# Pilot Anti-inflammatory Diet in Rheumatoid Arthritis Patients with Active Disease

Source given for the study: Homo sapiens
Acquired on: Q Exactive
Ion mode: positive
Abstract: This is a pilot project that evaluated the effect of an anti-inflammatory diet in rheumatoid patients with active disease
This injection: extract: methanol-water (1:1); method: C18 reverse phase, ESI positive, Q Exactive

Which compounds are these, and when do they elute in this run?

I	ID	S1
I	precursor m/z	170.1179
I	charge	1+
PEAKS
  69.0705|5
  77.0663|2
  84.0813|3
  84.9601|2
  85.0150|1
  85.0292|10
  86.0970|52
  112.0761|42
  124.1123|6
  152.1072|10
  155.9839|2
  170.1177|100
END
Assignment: The ion is C9H16NO2+. Likely class: Piperidines. Observed at 2.04 min.
Peaks:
69.0705 C5H9+ (loss of C4H7NO2)
84.0813 C5H10N+ (loss of C4H6O2)
85.0292 C4H5O2+ (loss of C5H11N)
86.0970 C5H12N+ (loss of C4H4O2)
112.0761 C6H10NO+ (loss of C3H6O)
124.1123 C8H14N+ (loss of CH2O2)
152.1072 C9H14NO+ (loss of H2O)
170.1177 C9H16NO2+ (precursor)

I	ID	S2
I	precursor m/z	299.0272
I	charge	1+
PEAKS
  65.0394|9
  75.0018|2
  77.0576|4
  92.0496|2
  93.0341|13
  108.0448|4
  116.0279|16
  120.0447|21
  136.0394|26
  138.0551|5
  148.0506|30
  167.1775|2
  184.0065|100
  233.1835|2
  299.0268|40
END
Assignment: Likely formula C10H10N4O3S2 ([M+H]+, ion C10H11N4O3S2+). Likely class: Benzene and substituted derivatives. Observed at 2.55 min.
Possible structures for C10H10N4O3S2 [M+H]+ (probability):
Cc1nnc(NS(=O)(=O)c2ccc(NC=O)cc2)s1 (in silico) (22%)
something else (78%)
Peaks:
65.0394 C5H5+
93.0341 C6H5O+
108.0448 C6H6NO+ (loss of C4H5N3O2S2)
116.0279 C3H6N3S+ (loss of C7H5NO3S)
120.0447 C7H6NO+ (loss of C3H5N3O2S2)
136.0394 C7H6NO2+ (loss of C3H5N3OS2)
138.0551 C7H8NO2+ (loss of C3H3N3OS2)
148.0506 C7H6N3O+ (loss of C3H5NO2S2)
184.0065 C7H6NO3S+ (loss of C3H5N3S)
299.0268 C10H11N4O3S2+ (precursor)

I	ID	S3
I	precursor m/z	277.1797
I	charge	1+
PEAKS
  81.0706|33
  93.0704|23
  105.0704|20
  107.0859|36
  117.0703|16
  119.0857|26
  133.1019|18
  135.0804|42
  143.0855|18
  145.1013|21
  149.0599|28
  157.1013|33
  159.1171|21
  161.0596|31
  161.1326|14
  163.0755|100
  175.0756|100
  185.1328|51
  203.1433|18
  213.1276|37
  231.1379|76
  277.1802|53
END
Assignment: The ion is C17H25O3+. Observed at 5.56 min.
Peaks:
81.0706 C6H9+ (loss of C11H16O3)
93.0704 C7H9+ (loss of C10H16O3)
105.0704 C8H9+ (loss of C9H16O3)
107.0859 C8H11+ (loss of C9H14O3)
117.0703 C9H9+ (loss of C8H16O3)
119.0857 C9H11+ (loss of C8H14O3)
133.1019 C10H13+ (loss of C7H12O3)
135.0804 C9H11O+ (loss of C8H14O2)
143.0855 C11H11+ (loss of C6H14O3)
145.1013 C11H13+ (loss of C6H12O3)
149.0599 C9H9O2+ (loss of C8H16O)
157.1013 C12H13+ (loss of C5H12O3)
159.1171 C12H15+ (loss of C5H10O3)
161.0596 C10H9O2+ (loss of C7H16O)
161.1326 C12H17+ (loss of C5H8O3)
163.0755 C10H11O2+ (loss of C7H14O)
175.0756 C11H11O2+ (loss of C6H14O)
185.1328 C14H17+ (loss of C3H8O3)
203.1433 C14H19O+ (loss of C3H6O2)
213.1276 C15H17O+ (loss of C2H8O2)
231.1379 C15H19O2+ (loss of C2H6O)
277.1802 C17H25O3+ (precursor)

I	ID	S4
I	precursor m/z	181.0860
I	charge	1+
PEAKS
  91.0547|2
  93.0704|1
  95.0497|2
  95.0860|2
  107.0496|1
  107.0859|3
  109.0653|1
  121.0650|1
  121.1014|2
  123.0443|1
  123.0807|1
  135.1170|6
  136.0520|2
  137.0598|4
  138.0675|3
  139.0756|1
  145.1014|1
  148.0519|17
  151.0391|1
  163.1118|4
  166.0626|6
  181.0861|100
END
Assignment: The ion is C10H13O3+. Observed at 3.92 min.
Possible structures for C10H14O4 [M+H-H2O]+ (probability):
3,4,5-Trimethoxybenzyl alcohol, COc1cc(CO)cc(OC)c1OC (45%)
(2,3,4-trimethoxyphenyl)methanol, COc1ccc(CO)c(OC)c1OC (3%)
something else (52%)
Peaks:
91.0547 C7H7+ (loss of C3H6O3)
93.0704 C7H9+ (loss of C3H4O3)
95.0497 C6H7O+ (loss of C4H6O2)
95.0860 C7H11+ (loss of C3H2O3)
107.0496 C7H7O+ (loss of C3H6O2)
107.0859 C8H11+ (loss of C2H2O3)
109.0653 C7H9O+ (loss of C3H4O2)
121.0650 C8H9O+ (loss of C2H4O2)
123.0443 C7H7O2+ (loss of C3H6O)
123.0807 C8H11O+ (loss of C2H2O2)
137.0598 C8H9O2+ (loss of C2H4O)
138.0675 C8H10O2+•
139.0756 C8H11O2+ (loss of C2H2O)
148.0519 C9H8O2+•
151.0391 C8H7O3+ (loss of C2H6)
166.0626 C9H10O3+•
181.0861 C10H13O3+ (precursor)

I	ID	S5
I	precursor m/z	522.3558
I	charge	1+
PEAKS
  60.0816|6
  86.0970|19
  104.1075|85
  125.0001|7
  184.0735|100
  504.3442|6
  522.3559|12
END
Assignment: [M+H]+ of LPC 18:1, C26H52NO7P (rule-based lipid annotation). Observed at 5.33 min.
Peaks:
60.0816 C3H10N+
86.0970 C5H12N+
104.1075 C5H14NO+
125.0001 C2H6O4P+
184.0735 C5H15NO4P+
504.3442 C26H51NO6P+ (loss of H2O)
522.3559 C26H53NO7P+ (precursor)

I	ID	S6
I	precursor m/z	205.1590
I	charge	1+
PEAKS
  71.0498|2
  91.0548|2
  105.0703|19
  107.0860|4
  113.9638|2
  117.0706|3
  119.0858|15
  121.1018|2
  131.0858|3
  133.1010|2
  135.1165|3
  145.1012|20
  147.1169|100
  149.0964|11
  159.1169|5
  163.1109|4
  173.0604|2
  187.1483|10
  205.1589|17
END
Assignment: The ion is C14H21O+. Observed at 3.25 min.
Peaks:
105.0703 C8H9+ (loss of C6H12O)
107.0860 C8H11+ (loss of C6H10O)
119.0858 C9H11+ (loss of C5H10O)
145.1012 C11H13+ (loss of C3H8O)
147.1169 C11H15+ (loss of C3H6O)
149.0964 C10H13O+ (loss of C4H8)
159.1169 C12H15+ (loss of C2H6O)
187.1483 C14H19+ (loss of H2O)
205.1589 C14H21O+ (precursor)

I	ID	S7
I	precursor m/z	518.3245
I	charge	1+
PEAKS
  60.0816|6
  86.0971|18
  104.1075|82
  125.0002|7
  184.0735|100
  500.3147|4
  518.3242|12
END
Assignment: [M+H]+ of LPC 18:3, C26H48NO7P (rule-based lipid annotation). Observed at 4.81 min.
Peaks:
60.0816 C3H10N+
86.0971 C5H12N+
104.1075 C5H14NO+
125.0002 C2H6O4P+
184.0735 C5H15NO4P+
500.3147 C26H47NO6P+ (loss of H2O)
518.3242 C26H49NO7P+ (precursor)

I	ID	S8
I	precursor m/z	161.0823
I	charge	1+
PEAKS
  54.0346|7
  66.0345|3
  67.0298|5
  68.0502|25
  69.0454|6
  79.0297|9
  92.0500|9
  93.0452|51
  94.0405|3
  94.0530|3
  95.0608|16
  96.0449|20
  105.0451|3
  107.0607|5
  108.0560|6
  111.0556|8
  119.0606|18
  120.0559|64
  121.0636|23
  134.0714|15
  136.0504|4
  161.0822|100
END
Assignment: The ion is C8H9N4+. Observed at 0.04 min.
Peaks:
54.0346 C3H4N+ (loss of C5H5N3)
66.0345 C4H4N+ (loss of C4H5N3)
67.0298 C3H3N2+ (loss of C5H6N2)
68.0502 C4H6N+ (loss of C4H3N3)
69.0454 C3H5N2+ (loss of C5H4N2)
79.0297 C4H3N2+ (loss of C4H6N2)
92.0500 C6H6N+ (loss of C2H3N3)
93.0452 C5H5N2+ (loss of C3H4N2)
94.0405 C4H4N3+ (loss of C4H5N)
95.0608 C5H7N2+ (loss of C3H2N2)
105.0451 C6H5N2+ (loss of C2H4N2)
107.0607 C6H7N2+ (loss of C2H2N2)
108.0560 C5H6N3+ (loss of C3H3N)
119.0606 C7H7N2+ (loss of CH2N2)
120.0559 C6H6N3+ (loss of C2H3N)
121.0636 C6H7N3+•
134.0714 C7H8N3+ (loss of HCN)
161.0822 C8H9N4+ (precursor)

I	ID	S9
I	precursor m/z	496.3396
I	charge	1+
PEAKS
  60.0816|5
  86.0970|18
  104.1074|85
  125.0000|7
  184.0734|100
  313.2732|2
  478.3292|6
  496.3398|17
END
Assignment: LPC 16:0, C24H50NO7P, [M+H]+; lysophosphatidylcholine by its class-specific fragments. Observed at 5.20 min.
Peaks:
60.0816 C3H10N+
86.0970 C5H12N+
104.1074 C5H14NO+
125.0000 C2H6O4P+
184.0734 C5H15NO4P+
478.3292 C24H49NO6P+ (loss of H2O)
496.3398 C24H51NO7P+ (precursor)

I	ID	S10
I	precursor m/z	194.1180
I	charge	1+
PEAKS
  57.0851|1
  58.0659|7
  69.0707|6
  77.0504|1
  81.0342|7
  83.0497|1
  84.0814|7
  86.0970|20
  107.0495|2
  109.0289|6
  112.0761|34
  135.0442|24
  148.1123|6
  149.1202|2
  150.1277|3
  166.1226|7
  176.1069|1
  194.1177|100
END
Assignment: Likely formula C11H15NO2 ([M+H]+, ion C11H16NO2+). Observed at 2.88 min.
Possible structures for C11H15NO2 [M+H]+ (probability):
2-(furan-2-yl)-1-piperidin-1-ylethanone, O=C(Cc1ccco1)N1CCCCC1 (45%)
something else (55%)
Peaks:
58.0659 C3H8N+ (loss of C8H8O2)
69.0707 C5H9+ (loss of C6H7NO2)
81.0342 C5H5O+ (loss of C6H11NO)
84.0814 C5H10N+ (loss of C6H6O2)
86.0970 C5H12N+ (loss of C6H4O2)
107.0495 C7H7O+ (loss of C4H9NO)
109.0289 C6H5O2+ (loss of C5H11N)
112.0761 C6H10NO+ (loss of C5H6O)
135.0442 C8H7O2+ (loss of C3H9N)
148.1123 C10H14N+ (loss of CH2O2)
150.1277 C10H16N+ (loss of CO2)
166.1226 C10H16NO+ (loss of CO)
194.1177 C11H16NO2+ (precursor)

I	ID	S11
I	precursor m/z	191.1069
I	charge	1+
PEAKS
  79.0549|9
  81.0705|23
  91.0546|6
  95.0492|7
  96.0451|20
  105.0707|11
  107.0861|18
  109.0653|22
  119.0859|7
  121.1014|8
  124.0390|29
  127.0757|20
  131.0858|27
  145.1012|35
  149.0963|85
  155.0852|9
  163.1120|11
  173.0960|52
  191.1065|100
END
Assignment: The ion is C12H15O2+. Observed at 2.65 min.
Peaks:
79.0549 C6H7+ (loss of C6H8O2)
81.0705 C6H9+ (loss of C6H6O2)
91.0546 C7H7+ (loss of C5H8O2)
95.0492 C6H7O+ (loss of C6H8O)
105.0707 C8H9+ (loss of C4H6O2)
107.0861 C8H11+ (loss of C4H4O2)
109.0653 C7H9O+ (loss of C5H6O)
119.0859 C9H11+ (loss of C3H4O2)
121.1014 C9H13+ (loss of C3H2O2)
127.0757 C7H11O2+ (loss of C5H4)
131.0858 C10H11+ (loss of C2H4O2)
145.1012 C11H13+ (loss of CH2O2)
149.0963 C10H13O+ (loss of C2H2O)
155.0852 C12H11+ (loss of 2 H2O)
163.1120 C11H15O+ (loss of CO)
173.0960 C12H13O+ (loss of H2O)
191.1065 C12H15O2+ (precursor)

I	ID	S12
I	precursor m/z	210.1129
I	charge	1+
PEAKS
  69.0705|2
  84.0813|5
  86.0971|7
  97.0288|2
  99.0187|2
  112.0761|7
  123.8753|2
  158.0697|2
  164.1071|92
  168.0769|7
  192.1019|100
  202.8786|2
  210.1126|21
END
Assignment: Likely formula C11H15NO3 ([M+H]+, ion C11H16NO3+). Observed at 2.81 min.
Possible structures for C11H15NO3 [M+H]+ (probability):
O=C(C(O)c1ccco1)N1CCCCC1 (in silico) (7%)
1-pent-4-ynoylpiperidine-2-carboxylic acid, C#CCCC(=O)N1CCCCC1C(=O)O (3%)
something else (90%)
Peaks:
84.0813 C5H10N+ (loss of C6H6O3)
86.0971 C5H12N+ (loss of C6H4O3)
112.0761 C6H10NO+ (loss of C5H6O2)
164.1071 C10H14NO+ (loss of CH2O2)
192.1019 C11H14NO2+ (loss of H2O)
210.1126 C11H16NO3+ (precursor)

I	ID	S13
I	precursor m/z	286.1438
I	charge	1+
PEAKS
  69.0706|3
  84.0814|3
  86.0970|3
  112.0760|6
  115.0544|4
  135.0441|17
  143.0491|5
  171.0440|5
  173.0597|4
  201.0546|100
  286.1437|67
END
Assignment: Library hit: Piperine; C17H19NO3; [M+H]+; O=C(C=CC=Cc1ccc2c(c1)OCO2)N1CCCCC1. A positional isomer or stereoisomer could give the same spectrum. Class: Alkaloids and derivatives. Observed at 4.52 min.
Peaks:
69.0706 C5H9+
84.0814 C5H10N+ tetrahydropyridinium (piperidine type)
86.0970 C5H12N+ from *N1CCCCC1
112.0760 C6H10NO+ from *C(=O)N1CCCCC1
115.0544 C9H7+ (loss of C8H13NO3)
135.0441 C8H7O2+ (loss of C9H13NO)
143.0491 C10H7O+ (loss of C7H13NO2)
171.0440 C11H7O2+ (loss of C6H13NO)
173.0597 C11H9O2+ from *C=CC=Cc1ccc2c(c1)OCO2
201.0546 C12H9O3+ from *C(=O)C=CC=Cc1ccc2c(c1)OCO2
286.1437 C17H20NO3+ (precursor)

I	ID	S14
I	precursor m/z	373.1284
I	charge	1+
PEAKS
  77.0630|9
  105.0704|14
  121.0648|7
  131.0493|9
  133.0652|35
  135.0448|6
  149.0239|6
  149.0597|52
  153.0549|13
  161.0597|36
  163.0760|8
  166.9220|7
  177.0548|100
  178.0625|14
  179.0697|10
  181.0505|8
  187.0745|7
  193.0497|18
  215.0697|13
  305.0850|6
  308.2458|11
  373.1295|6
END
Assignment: Likely formula C20H20O7 ([M+H]+, ion C20H21O7+). Observed at 3.03 min.
Peaks:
105.0704 C8H9+
121.0648 C8H9O+
131.0493 C9H7O+
133.0652 C9H9O+
135.0448 C8H7O2+
149.0239 C8H5O3+
149.0597 C9H9O2+
153.0549 C8H9O3+
161.0597 C10H9O2+
163.0760 C10H11O2+
177.0548 C10H9O3+ (loss of C10H12O4)
178.0625 C10H10O3+•
179.0697 C10H11O3+ (loss of C10H10O4)
181.0505 C9H9O4+ (loss of C11H12O3)
193.0497 C10H9O4+ (loss of C10H12O3)
373.1295 C20H21O7+ (precursor)

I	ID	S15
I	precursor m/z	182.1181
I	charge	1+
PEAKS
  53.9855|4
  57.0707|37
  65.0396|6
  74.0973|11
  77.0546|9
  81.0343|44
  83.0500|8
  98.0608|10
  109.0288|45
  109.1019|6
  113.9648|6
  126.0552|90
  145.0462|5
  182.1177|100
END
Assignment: Likely formula C10H15NO2 ([M+H]+, ion C10H16NO2+). Observed at 2.86 min.
Possible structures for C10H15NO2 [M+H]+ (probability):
CC(C)CNC(=O)C=CC=CC=O (in silico) (24%)
something else (76%)
Peaks:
57.0707 C4H9+ (loss of C6H7NO2)
65.0396 C5H5+ (loss of C5H11NO2)
74.0973 C4H12N+ (loss of C6H4O2)
81.0343 C5H5O+ (loss of C5H11NO)
83.0500 C5H7O+ (loss of C5H9NO)
98.0608 C5H8NO+ (loss of C5H8O)
109.0288 C6H5O2+ (loss of C4H11N)
109.1019 C8H13+ (loss of C2H3NO2)
126.0552 C6H8NO2+ (loss of C4H8)
182.1177 C10H16NO2+ (precursor)

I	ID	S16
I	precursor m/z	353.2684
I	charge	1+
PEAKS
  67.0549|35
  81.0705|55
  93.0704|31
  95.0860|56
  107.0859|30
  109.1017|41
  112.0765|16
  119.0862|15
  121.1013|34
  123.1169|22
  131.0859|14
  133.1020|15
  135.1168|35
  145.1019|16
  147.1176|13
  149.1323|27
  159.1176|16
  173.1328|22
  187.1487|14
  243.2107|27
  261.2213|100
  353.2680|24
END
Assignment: [M+H]+ of MG 18:3, C21H36O4. Observed at 5.13 min.
Peaks:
67.0549 C5H7+
81.0705 C6H9+
93.0704 C7H9+
95.0860 C7H11+
107.0859 C8H11+
109.1017 C8H13+
119.0862 C9H11+
121.1013 C9H13+
123.1169 C9H15+
131.0859 C10H11+
133.1020 C10H13+
135.1168 C10H15+
145.1019 C11H13+
147.1176 C11H15+
149.1323 C11H17+
159.1176 C12H15+ (loss of C9H22O4)
173.1328 C13H17+ (loss of C8H20O4)
187.1487 C14H19+ (loss of C7H18O4)
243.2107 C18H27+ (loss of C3H10O4)
261.2213 C18H29O+ (loss of C3H8O3)
353.2680 C21H37O4+ (precursor)

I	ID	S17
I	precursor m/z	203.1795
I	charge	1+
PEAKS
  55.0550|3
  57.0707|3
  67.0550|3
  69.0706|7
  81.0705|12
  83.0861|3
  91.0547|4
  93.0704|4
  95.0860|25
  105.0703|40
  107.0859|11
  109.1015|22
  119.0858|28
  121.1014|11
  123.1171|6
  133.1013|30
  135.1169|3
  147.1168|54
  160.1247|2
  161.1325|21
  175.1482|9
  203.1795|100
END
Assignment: The ion is C15H23+. Observed at 3.55 min.
Peaks:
55.0550 C4H7+ (loss of C11H16)
57.0707 C4H9+ (loss of C11H14)
67.0550 C5H7+ (loss of C10H16)
69.0706 C5H9+ (loss of C10H14)
81.0705 C6H9+ (loss of C9H14)
83.0861 C6H11+ (loss of C9H12)
91.0547 C7H7+ (loss of C8H16)
93.0704 C7H9+ (loss of C8H14)
95.0860 C7H11+ (loss of C8H12)
105.0703 C8H9+ (loss of C7H14)
107.0859 C8H11+ (loss of C7H12)
109.1015 C8H13+ (loss of C7H10)
119.0858 C9H11+ (loss of C6H12)
121.1014 C9H13+ (loss of C6H10)
123.1171 C9H15+ (loss of C6H8)
133.1013 C10H13+ (loss of C5H10)
135.1169 C10H15+ (loss of C5H8)
147.1168 C11H15+ (loss of C4H8)
161.1325 C12H17+ (loss of C3H6)
175.1482 C13H19+ (loss of C2H4)
203.1795 C15H23+ (precursor)

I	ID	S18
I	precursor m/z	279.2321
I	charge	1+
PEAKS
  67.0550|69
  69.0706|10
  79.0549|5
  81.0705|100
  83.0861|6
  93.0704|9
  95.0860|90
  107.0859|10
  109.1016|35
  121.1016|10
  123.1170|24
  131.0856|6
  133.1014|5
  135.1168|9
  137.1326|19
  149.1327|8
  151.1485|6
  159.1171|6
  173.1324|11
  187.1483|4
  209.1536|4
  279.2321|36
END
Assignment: The ion is C18H31O2+. Observed at 5.30 min.
Peaks:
67.0550 C5H7+
69.0706 C5H9+
79.0549 C6H7+
81.0705 C6H9+ (loss of C12H22O2)
83.0861 C6H11+ (loss of C12H20O2)
93.0704 C7H9+ (loss of C11H22O2)
95.0860 C7H11+ (loss of C11H20O2)
107.0859 C8H11+ (loss of C10H20O2)
109.1016 C8H13+ (loss of C10H18O2)
121.1016 C9H13+ (loss of C9H18O2)
123.1170 C9H15+ (loss of C9H16O2)
131.0856 C10H11+ (loss of C8H20O2)
133.1014 C10H13+ (loss of C8H18O2)
135.1168 C10H15+ (loss of C8H16O2)
137.1326 C10H17+ (loss of C8H14O2)
149.1327 C11H17+ (loss of C7H14O2)
151.1485 C11H19+ (loss of C7H12O2)
209.1536 C13H21O2+ (loss of C5H10)
279.2321 C18H31O2+ (precursor)

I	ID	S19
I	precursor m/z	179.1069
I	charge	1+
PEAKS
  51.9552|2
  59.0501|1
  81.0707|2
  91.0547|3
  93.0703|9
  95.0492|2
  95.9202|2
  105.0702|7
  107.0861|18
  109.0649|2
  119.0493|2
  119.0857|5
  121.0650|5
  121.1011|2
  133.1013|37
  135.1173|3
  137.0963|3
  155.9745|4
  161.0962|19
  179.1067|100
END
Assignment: The ion is C11H15O2+. Observed at 2.76 min.
Peaks:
81.0707 C6H9+ (loss of C5H6O2)
91.0547 C7H7+ (loss of C4H8O2)
93.0703 C7H9+ (loss of C4H6O2)
95.0492 C6H7O+ (loss of C5H8O)
105.0702 C8H9+ (loss of C3H6O2)
107.0861 C8H11+ (loss of C3H4O2)
109.0649 C7H9O+ (loss of C4H6O)
119.0493 C8H7O+ (loss of C3H8O)
119.0857 C9H11+ (loss of C2H4O2)
121.0650 C8H9O+ (loss of C3H6O)
121.1011 C9H13+ (loss of C2H2O2)
133.1013 C10H13+ (loss of CH2O2)
135.1173 C10H15+ (loss of CO2)
137.0963 C9H13O+ (loss of C2H2O)
161.0962 C11H13O+ (loss of H2O)
179.1067 C11H15O2+ (precursor)

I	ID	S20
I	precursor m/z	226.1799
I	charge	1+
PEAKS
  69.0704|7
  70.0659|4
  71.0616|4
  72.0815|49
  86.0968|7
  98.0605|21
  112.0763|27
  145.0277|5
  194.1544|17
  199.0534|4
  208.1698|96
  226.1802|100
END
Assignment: The ion is C13H24NO2+. Observed at 3.37 min.
Peaks:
69.0704 C5H9+ (loss of C8H15NO2)
70.0659 C4H8N+ (loss of C9H16O2)
72.0815 C4H10N+ (loss of C9H14O2)
86.0968 C5H12N+ (loss of C8H12O2)
98.0605 C5H8NO+ (loss of C8H16O)
112.0763 C6H10NO+ (loss of C7H14O)
194.1544 C12H20NO+ (loss of CH4O)
208.1698 C13H22NO+ (loss of H2O)
226.1802 C13H24NO2+ (precursor)

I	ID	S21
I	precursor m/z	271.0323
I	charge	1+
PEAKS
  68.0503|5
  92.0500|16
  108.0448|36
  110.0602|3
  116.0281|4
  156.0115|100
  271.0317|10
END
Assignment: C9H10N4O2S2, seen as [M+H]+. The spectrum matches sulfamethizole, Cc1nnc(NS(=O)(=O)c2ccc(N)cc2)s1 (MSI level 2). (Benzene and substituted derivatives). Observed at 2.28 min.
Peaks:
68.0503 C4H6N+
92.0500 C6H6N+ from *c1ccc(N)cc1
108.0448 C6H6NO+ (loss of C3H5N3OS2)
110.0602 C6H8NO+ (loss of C3H3N3OS2)
116.0281 C3H6N3S+ (loss of C6H5NO2S)
156.0115 C6H6NO2S+ from *S(=O)(=O)c1ccc(N)cc1
271.0317 C9H11N4O2S2+ (precursor)
